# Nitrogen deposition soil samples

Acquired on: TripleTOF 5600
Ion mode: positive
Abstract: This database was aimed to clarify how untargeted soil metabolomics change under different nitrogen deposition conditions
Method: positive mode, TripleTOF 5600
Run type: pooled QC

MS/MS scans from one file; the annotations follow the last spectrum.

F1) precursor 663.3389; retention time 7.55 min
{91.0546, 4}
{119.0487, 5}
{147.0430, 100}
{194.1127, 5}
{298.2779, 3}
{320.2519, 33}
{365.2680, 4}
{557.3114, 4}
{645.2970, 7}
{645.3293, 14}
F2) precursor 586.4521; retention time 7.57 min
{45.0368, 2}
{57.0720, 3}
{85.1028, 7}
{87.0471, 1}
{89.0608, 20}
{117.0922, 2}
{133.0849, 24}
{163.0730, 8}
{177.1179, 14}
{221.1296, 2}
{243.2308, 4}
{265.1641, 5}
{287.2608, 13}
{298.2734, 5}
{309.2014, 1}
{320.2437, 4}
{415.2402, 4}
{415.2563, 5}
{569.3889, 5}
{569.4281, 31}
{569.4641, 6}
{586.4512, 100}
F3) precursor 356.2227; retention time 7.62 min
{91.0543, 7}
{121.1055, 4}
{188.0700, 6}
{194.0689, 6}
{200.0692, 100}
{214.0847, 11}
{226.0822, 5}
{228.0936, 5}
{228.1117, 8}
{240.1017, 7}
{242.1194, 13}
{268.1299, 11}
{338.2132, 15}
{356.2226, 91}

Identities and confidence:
F1 (663.3389): Ion C37H45F2N4O5+; neutral C37H44F2N4O5, RDBE 17; structure open.
Fragment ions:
- 119.0487 C8H7O+
- 194.1127 C6H16N3O4+
- 645.3293 C37H43F2N4O4+
F2 (586.4521): Composition C29H64NO10+; not identified further. Class: Organooxygen compounds.
Fragment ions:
- 89.0608 C4H9O2+
- 117.0922 C6H13O2+
- 133.0849 C6H13O3+
- 243.2308 C15H31O2+
- 265.1641 C12H25O6+
- 298.2734 C18H36NO2+
- 320.2437 C16H34NO5+
- 415.2563 C18H39O10+
- 569.4281 C29H61O10+
- 586.4512 precursor
F3 (356.2227): Composition C22H30NO3+; not identified further. Class: Pyridines and derivatives.
Fragment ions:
- 91.0543 C7H7+
- 188.0700 C11H10NO2+
- 200.0692 C12H10NO2+
- 214.0847 C13H12NO2+
- 240.1017 C15H14NO2+
- 242.1194 C15H16NO2+
- 338.2132 C22H28NO2+
- 356.2226 precursor
